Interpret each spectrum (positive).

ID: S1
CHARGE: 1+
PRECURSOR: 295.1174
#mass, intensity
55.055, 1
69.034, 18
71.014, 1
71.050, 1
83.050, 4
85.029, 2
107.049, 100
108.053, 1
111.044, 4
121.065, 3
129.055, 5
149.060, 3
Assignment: Composition C15H19O6+; not identified further. Estimated probability 1.00. Collision energy 27.5.
Peaks:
- 129.055: C6H9O3+
- 111.044: C6H7O2+
- 107.049: C7H7O+
- 83.050: C5H7O+
- 69.034: C4H5O+

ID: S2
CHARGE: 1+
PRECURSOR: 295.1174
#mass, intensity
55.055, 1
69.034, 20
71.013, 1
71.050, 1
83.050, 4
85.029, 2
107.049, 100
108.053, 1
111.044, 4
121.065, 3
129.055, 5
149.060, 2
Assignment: Composition C15H19O6+; not identified further. Estimated probability 1.00. Collision energy 27.5.
Peaks:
- 129.055: C6H9O3+
- 111.044: C6H7O2+
- 107.049: C7H7O+
- 69.034: C4H5O+

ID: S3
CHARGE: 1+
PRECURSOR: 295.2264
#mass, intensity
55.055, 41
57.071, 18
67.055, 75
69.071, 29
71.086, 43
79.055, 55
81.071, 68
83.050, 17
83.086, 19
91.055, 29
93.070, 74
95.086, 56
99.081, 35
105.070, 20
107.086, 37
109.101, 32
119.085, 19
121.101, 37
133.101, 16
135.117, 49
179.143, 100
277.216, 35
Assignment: Ion C18H31O3+, likely [M+H]+ of C18H30O3; structure open. Estimated probability 0.74. Collision energy 27.5.
Peaks:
- 277.216: C18H29O2+
- 179.143: C12H19O+
- 135.117: C10H15+
- 133.101: C10H13+
- 121.101: C9H13+
- 119.085: C9H11+
- 109.101: C8H13+
- 107.086: C8H11+
- 105.070: C8H9+
- 99.081: C6H11O+
- 95.086: C7H11+
- 93.070: C7H9+
- 91.055: C7H7+
- 83.086: C6H11+
- 83.050: C5H7O+
- 81.071: C6H9+
- 79.055: C6H7+
- 71.086: C5H11+
- 69.071: C5H9+
- 67.055: C5H7+
- 57.071: C4H9+
- 55.055: C4H7+

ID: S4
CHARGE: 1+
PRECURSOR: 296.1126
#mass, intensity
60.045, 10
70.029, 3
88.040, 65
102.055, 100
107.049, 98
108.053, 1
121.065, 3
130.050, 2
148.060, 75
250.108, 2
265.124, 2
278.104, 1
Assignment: Ion C14H18NO6+, likely [M+H]+ of C14H17NO6; structure open. Class: Carboxylic acids and derivatives. Estimated probability 0.99. Collision energy 27.5.
Structure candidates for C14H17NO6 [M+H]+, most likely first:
- 0.06 2-[3-(4-hydroxyphenyl)propanoylamino]pentanedioic acid, O=C(O)CCC(NC(=O)CCc1ccc(O)cc1)C(=O)O (in silico)
- 0.04 COC(=O)C(CC(=O)O)NC(=O)CCc1ccc(O)cc1 (in silico)
- 0.90 other
Peaks:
- 148.060: C5H10NO4+
- 107.049: C7H7O+
- 102.055: C4H8NO2+
- 88.040: C3H6NO2+
- 60.045: C2H6NO+

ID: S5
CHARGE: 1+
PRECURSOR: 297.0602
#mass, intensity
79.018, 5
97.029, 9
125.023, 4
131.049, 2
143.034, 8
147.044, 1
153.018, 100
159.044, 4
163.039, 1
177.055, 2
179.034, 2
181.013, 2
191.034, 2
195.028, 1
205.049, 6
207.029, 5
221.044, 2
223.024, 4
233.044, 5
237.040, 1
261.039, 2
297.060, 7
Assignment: Composition C13H13O8+; not identified further. Estimated probability 1.00. Collision energy 27.5.
Peaks:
- 297.060: C13H13O8+ precursor
- 233.044: C12H9O5+
- 207.029: C10H7O5+
- 205.049: C11H9O4+
- 153.018: C7H5O4+
- 143.034: C6H7O4+
- 125.023: C6H5O3+
- 97.029: C5H5O2+
- 79.018: C5H3O+

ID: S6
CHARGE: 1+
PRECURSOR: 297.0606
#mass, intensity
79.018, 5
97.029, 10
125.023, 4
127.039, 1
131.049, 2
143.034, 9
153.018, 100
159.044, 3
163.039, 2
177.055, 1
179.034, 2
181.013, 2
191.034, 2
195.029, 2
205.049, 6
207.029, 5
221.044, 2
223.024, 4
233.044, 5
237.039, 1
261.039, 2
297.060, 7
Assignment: Composition C13H13O8+; not identified further. Estimated probability 1.00. Collision energy 27.5.
Peaks:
- 297.060: C13H13O8+ precursor
- 233.044: C12H9O5+
- 207.029: C10H7O5+
- 205.049: C11H9O4+
- 153.018: C7H5O4+
- 143.034: C6H7O4+
- 125.023: C6H5O3+
- 97.029: C5H5O2+
- 79.018: C5H3O+

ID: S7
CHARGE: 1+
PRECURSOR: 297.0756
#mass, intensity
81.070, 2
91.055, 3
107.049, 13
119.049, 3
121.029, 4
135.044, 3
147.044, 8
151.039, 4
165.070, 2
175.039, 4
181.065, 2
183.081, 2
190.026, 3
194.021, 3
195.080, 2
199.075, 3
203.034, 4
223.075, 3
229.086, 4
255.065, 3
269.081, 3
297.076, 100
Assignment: Ion C17H13O5+, likely [M+H]+ of C17H12O5; structure open. Estimated probability 0.81. Collision energy 27.5.
Peaks:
- 297.076: C17H13O5+ precursor
- 269.081: C16H13O4+
- 255.065: C15H11O4+
- 223.075: C15H11O2+
- 203.034: C11H7O4+
- 199.075: C13H11O2+
- 195.080: C14H11O+
- 194.021: C9H6O5+•
- 190.026: C10H6O4+•
- 183.081: C13H11O+
- 181.065: C13H9O+
- 175.039: C10H7O3+
- 165.070: C13H9+
- 151.039: C8H7O3+
- 147.044: C9H7O2+
- 135.044: C8H7O2+
- 121.029: C7H5O2+
- 119.049: C8H7O+
- 107.049: C7H7O+
- 91.055: C7H7+

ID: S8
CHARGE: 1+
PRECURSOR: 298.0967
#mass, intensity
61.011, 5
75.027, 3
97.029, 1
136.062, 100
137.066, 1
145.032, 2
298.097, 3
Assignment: Neutral formula C11H15N5O3S ([M+H]+); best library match 5'-methylthioadenosine, SMILES CSCC1OC(n2cnc3c(N)ncnc32)C(O)C1O. Collision energy 27.5.
Peaks:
- 298.097: C11H16N5O3S+ precursor
- 145.032: C6H9O2S+
- 136.062: C5H6N5+ protonated adenine
- 97.029: C5H5O2+
- 75.027: C3H7S+
- 61.011: C2H5S+

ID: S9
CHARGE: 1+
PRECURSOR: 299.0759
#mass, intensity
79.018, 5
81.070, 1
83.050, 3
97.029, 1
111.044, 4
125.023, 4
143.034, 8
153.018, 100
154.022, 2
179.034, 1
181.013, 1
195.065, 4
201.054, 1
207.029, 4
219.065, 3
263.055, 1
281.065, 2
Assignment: Composition C13H15O8+; not identified further. Estimated probability 1.00. Collision energy 27.5.
Structure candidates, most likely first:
- 0.08 O=C(OC1COC2C(O)COC12)c1cc(O)c(O)c(O)c1 as [M+H]+
- 0.06 CC1OC(O)C(OC(=O)c2cc(O)c(O)c(O)c2)C(O)C1O as [M+H-H2O]+ (in silico)
- 0.06 CC(O)C(O)C(O)C(C=O)OC(=O)c1cc(O)c(O)c(O)c1 as [M+H-H2O]+ (in silico)
- 0.05 CC1OC(O)C(O)C(OC(=O)c2cc(O)c(O)c(O)c2)C1O as [M+H-H2O]+
- 0.75 other
Peaks:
- 195.065: C10H11O4+
- 153.018: C7H5O4+
- 143.034: C6H7O4+
- 79.018: C5H3O+

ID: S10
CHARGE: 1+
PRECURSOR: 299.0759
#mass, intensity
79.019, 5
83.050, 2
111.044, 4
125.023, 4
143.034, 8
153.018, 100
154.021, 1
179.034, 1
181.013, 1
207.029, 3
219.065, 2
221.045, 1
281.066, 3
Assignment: Composition C13H15O8+; not identified further. Estimated probability 1.00. Collision energy 27.5.
Structure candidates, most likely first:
- 0.08 O=C(OC1COC2C(O)COC12)c1cc(O)c(O)c(O)c1 as [M+H]+
- 0.06 CC1OC(O)C(OC(=O)c2cc(O)c(O)c(O)c2)C(O)C1O as [M+H-H2O]+ (in silico)
- 0.06 CC(O)C(O)C(O)C(C=O)OC(=O)c1cc(O)c(O)c(O)c1 as [M+H-H2O]+ (in silico)
- 0.05 CC1OC(O)C(O)C(OC(=O)c2cc(O)c(O)c(O)c2)C1O as [M+H-H2O]+
- 0.75 other
Peaks:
- 153.018: C7H5O4+
- 143.034: C6H7O4+
- 79.019: C5H3O+

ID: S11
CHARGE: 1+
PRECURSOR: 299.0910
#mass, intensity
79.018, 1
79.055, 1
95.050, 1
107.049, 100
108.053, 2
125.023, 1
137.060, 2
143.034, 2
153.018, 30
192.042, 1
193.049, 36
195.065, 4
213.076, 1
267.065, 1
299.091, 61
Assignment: Ion C17H15O5+, likely [M+H]+ of C17H14O5; structure open. Estimated probability 0.97. Collision energy 27.5.
Peaks:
- 299.091: C17H15O5+ precursor
- 195.065: C10H11O4+
- 193.049: C10H9O4+
- 153.018: C7H5O4+
- 107.049: C7H7O+

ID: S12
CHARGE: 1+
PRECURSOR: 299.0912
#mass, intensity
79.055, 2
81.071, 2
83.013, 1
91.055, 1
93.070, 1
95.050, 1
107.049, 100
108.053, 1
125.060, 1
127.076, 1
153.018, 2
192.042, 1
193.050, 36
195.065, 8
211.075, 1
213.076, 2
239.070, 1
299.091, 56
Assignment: Ion C17H15O5+, likely [M+H]+ of C17H14O5; structure open. Estimated probability 0.98. Collision energy 27.5.
Peaks:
- 299.091: C17H15O5+ precursor
- 195.065: C10H11O4+
- 193.050: C10H9O4+
- 107.049: C7H7O+

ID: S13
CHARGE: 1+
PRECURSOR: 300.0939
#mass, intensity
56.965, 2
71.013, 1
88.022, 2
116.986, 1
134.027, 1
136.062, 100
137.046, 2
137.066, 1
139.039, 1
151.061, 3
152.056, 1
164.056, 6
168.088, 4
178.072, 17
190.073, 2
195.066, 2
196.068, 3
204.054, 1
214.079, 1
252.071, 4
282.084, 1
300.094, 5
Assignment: Ion C10H14N5O6+, likely [M+H]+ of C10H13N5O6; structure open. Estimated probability 0.75. Collision energy 27.5.
Peaks:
- 300.094: C10H14N5O6+ precursor
- 178.072: C7H8N5O+
- 168.088: C6H10N5O+
- 164.056: C6H6N5O+
- 136.062: C5H6N5+

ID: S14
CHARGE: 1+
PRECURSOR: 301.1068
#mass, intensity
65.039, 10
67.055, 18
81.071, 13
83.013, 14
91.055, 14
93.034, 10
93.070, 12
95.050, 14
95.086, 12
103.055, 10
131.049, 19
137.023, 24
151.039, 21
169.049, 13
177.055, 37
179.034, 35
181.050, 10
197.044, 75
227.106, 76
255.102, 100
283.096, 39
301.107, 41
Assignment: Ion C17H17O5+, likely [M+H]+ of C17H16O5; structure open. Estimated probability 0.91. Collision energy 27.5.
Peaks:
- 301.107: C17H17O5+ precursor
- 283.096: C17H15O4+
- 255.102: C16H15O3+
- 227.106: C15H15O2+
- 197.044: C9H9O5+
- 181.050: C9H9O4+
- 179.034: C9H7O4+
- 177.055: C10H9O3+
- 169.049: C8H9O4+
- 151.039: C8H7O3+
- 137.023: C7H5O3+
- 131.049: C9H7O+
- 103.055: C8H7+
- 95.086: C7H11+
- 95.050: C6H7O+
- 93.070: C7H9+
- 93.034: C6H5O+
- 91.055: C7H7+
- 83.013: C4H3O2+
- 81.071: C6H9+
- 67.055: C5H7+
- 65.039: C5H5+

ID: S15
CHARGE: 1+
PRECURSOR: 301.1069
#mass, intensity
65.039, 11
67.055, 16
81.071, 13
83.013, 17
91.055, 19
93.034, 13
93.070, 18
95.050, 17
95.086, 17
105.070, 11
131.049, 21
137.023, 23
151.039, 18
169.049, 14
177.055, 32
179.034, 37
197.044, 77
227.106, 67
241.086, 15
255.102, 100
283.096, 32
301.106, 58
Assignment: Ion C17H17O5+, likely [M+H]+ of C17H16O5; structure open. Estimated probability 0.90. Collision energy 27.5.
Peaks:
- 301.106: C17H17O5+ precursor
- 283.096: C17H15O4+
- 255.102: C16H15O3+
- 241.086: C15H13O3+
- 227.106: C15H15O2+
- 197.044: C9H9O5+
- 179.034: C9H7O4+
- 177.055: C10H9O3+
- 169.049: C8H9O4+
- 151.039: C8H7O3+
- 137.023: C7H5O3+
- 131.049: C9H7O+
- 105.070: C8H9+
- 95.086: C7H11+
- 95.050: C6H7O+
- 93.070: C7H9+
- 93.034: C6H5O+
- 91.055: C7H7+
- 83.013: C4H3O2+
- 81.071: C6H9+
- 67.055: C5H7+
- 65.039: C5H5+

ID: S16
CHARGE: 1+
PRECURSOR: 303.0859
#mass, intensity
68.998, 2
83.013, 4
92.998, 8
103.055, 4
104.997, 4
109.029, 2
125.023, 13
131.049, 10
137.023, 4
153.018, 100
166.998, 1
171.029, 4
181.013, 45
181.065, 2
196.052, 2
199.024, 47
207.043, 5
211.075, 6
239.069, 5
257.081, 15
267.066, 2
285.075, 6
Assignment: Ion C16H15O6+, likely [M+H]+ of C16H14O6; structure open. Estimated probability 0.98. Collision energy 27.5.
Peaks:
- 285.075: C16H13O5+
- 257.081: C15H13O4+
- 239.069: C15H11O3+
- 211.075: C14H11O2+
- 199.024: C8H7O6+
- 181.013: C8H5O5+
- 171.029: C7H7O5+
- 153.018: C7H5O4+
- 131.049: C9H7O+
- 125.023: C6H5O3+
- 83.013: C4H3O2+

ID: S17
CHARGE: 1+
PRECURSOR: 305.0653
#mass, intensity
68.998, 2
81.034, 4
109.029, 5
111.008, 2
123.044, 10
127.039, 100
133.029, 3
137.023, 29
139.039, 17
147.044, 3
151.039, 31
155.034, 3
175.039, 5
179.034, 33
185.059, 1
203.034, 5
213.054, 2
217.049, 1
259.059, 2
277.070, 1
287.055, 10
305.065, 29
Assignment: Ion C15H13O7+, likely [M+H]+ of C15H12O7; structure open. Estimated probability 0.95. Collision energy 27.5.
Peaks:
- 305.065: C15H13O7+ precursor
- 287.055: C15H11O6+
- 203.034: C11H7O4+
- 179.034: C9H7O4+
- 175.039: C10H7O3+
- 151.039: C8H7O3+
- 139.039: C7H7O3+
- 137.023: C7H5O3+
- 127.039: C6H7O3+
- 123.044: C7H7O2+
- 109.029: C6H5O2+

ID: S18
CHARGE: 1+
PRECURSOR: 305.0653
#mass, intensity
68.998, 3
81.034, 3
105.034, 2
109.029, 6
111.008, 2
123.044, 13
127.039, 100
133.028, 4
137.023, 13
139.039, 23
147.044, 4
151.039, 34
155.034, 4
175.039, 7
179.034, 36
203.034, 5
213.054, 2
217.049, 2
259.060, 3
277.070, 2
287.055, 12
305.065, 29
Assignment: Ion C15H13O7+, likely [M+H]+ of C15H12O7; structure open. Estimated probability 0.96. Collision energy 27.5.
Peaks:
- 305.065: C15H13O7+ precursor
- 287.055: C15H11O6+
- 203.034: C11H7O4+
- 179.034: C9H7O4+
- 175.039: C10H7O3+
- 151.039: C8H7O3+
- 147.044: C9H7O2+
- 139.039: C7H7O3+
- 137.023: C7H5O3+
- 127.039: C6H7O3+
- 123.044: C7H7O2+
- 109.029: C6H5O2+

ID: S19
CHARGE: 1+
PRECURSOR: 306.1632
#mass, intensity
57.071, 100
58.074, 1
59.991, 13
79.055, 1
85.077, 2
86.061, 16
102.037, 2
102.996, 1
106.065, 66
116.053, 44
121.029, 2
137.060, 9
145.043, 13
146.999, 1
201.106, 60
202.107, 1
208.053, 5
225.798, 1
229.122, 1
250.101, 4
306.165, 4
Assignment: Level 2: buprofezin | C16H23N3OS | [M+H]+ | CC(C)N1C(=O)N(c2ccccc2)CSC1=NC(C)(C)C. Collision energy 27.5.
Peaks:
- 306.165: C16H24N3OS+ precursor
- 250.101: C12H16N3OS+
- 208.053: C9H10N3OS+
- 201.106: C9H17N2OS+
- 145.043: C5H9N2OS+
- 116.053: C5H10NS+
- 106.065: C7H8N+
- 102.037: C4H8NS+
- 86.061: C4H8NO+
- 85.077: C4H9N2+
- 59.991: CH2NS+
- 57.071: C4H9+

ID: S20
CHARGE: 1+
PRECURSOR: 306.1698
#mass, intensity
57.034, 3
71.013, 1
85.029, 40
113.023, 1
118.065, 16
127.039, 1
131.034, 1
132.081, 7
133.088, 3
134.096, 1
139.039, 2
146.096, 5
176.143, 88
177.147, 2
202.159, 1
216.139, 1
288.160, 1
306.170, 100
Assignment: Composition C17H24NO4+; not identified further. Estimated probability 0.99. Collision energy 27.5.
Peaks:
- 306.170: C17H24NO4+ precursor
- 176.143: C12H18N+
- 146.096: C10H12N+
- 132.081: C9H10N+
- 118.065: C8H8N+
- 85.029: C4H5O2+

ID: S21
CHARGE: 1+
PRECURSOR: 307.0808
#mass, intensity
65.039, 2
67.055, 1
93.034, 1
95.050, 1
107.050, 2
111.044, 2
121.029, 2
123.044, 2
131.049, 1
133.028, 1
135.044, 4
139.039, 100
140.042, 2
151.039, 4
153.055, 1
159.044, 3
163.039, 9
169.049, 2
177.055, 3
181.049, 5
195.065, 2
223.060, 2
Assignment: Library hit: Epigallocatechin; C15H14O7; [M+H]+; Oc1cc(O)c2c(c1)OC(c1cc(O)c(O)c(O)c1)C(O)C2. Collision energy 27.5.
Peaks:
- 223.060: C11H11O5+
- 195.065: C10H11O4+
- 181.049: C9H9O4+
- 177.055: C10H9O3+
- 169.049: C8H9O4+
- 163.039: C9H7O3+
- 159.044: C10H7O2+
- 153.055: C8H9O3+
- 151.039: C8H7O3+
- 139.039: C7H7O3+
- 135.044: C8H7O2+
- 133.028: C8H5O2+
- 123.044: C7H7O2+
- 111.044: C6H7O2+
- 95.050: C6H7O+

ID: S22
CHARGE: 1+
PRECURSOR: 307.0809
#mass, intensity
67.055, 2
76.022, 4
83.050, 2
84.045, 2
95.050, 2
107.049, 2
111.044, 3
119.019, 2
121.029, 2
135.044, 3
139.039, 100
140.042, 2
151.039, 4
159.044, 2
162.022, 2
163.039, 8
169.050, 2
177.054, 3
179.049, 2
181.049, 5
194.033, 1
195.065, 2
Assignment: Level 2: Epigallocatechin | C15H14O7 | [M+H]+ | Oc1cc(O)c2c(c1)OC(c1cc(O)c(O)c(O)c1)C(O)C2. Collision energy 27.5.
Peaks:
- 195.065: C10H11O4+
- 181.049: C9H9O4+
- 177.054: C10H9O3+
- 169.050: C8H9O4+
- 163.039: C9H7O3+
- 159.044: C10H7O2+
- 151.039: C8H7O3+
- 139.039: C7H7O3+
- 135.044: C8H7O2+
- 111.044: C6H7O2+
- 95.050: C6H7O+

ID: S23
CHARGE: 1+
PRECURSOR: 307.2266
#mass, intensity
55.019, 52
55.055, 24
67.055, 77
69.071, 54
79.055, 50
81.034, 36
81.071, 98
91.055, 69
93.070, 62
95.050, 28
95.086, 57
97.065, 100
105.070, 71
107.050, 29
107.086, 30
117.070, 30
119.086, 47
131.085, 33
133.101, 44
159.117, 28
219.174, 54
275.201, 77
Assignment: Composition C19H31O3+; not identified further. Estimated probability 1.00. Collision energy 27.5.
Structure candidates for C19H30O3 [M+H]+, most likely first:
- 0.10 CCC=CCC1C(=O)C=CC1CCCCCCCC(=O)OC
- 0.90 other
Peaks:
- 275.201: C18H27O2+
- 219.174: C15H23O+
- 159.117: C12H15+
- 133.101: C10H13+
- 131.085: C10H11+
- 119.086: C9H11+
- 117.070: C9H9+
- 107.086: C8H11+
- 107.050: C7H7O+
- 105.070: C8H9+
- 97.065: C6H9O+
- 95.086: C7H11+
- 95.050: C6H7O+
- 93.070: C7H9+
- 91.055: C7H7+
- 81.071: C6H9+
- 81.034: C5H5O+
- 79.055: C6H7+
- 69.071: C5H9+
- 67.055: C5H7+
- 55.055: C4H7+
- 55.019: C3H3O+

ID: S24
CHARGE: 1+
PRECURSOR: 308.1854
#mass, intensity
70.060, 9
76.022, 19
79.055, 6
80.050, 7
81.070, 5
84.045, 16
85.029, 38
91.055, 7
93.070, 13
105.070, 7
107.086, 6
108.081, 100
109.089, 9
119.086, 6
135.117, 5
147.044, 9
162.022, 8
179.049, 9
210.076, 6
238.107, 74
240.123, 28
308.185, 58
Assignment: Composition C17H26NO4+; not identified further. Estimated probability 0.99. Collision energy 27.5.
Peaks:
- 308.185: C17H26NO4+ precursor
- 240.123: C12H18NO4+
- 238.107: C12H16NO4+
- 210.076: C10H12NO4+
- 147.044: C9H7O2+
- 135.117: C10H15+
- 119.086: C9H11+
- 108.081: C7H10N+
- 107.086: C8H11+
- 105.070: C8H9+
- 93.070: C7H9+
- 91.055: C7H7+
- 85.029: C4H5O2+
- 84.045: C4H6NO+
- 81.070: C6H9+
- 80.050: C5H6N+
- 79.055: C6H7+

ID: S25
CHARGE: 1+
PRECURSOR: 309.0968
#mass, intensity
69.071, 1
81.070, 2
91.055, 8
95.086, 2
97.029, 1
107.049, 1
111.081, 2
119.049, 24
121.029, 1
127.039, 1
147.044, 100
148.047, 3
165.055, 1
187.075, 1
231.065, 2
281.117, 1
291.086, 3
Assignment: Composition C15H17O7+; not identified further. Estimated probability 1.00. Collision energy 27.5.
Peaks:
- 147.044: C9H7O2+
- 119.049: C8H7O+
- 91.055: C7H7+

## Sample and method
Study organism: Morella rubra
Instrument: Q Exactive
Study: Reference metabolome of Morella rubra, several tissues, redundant spectra removed
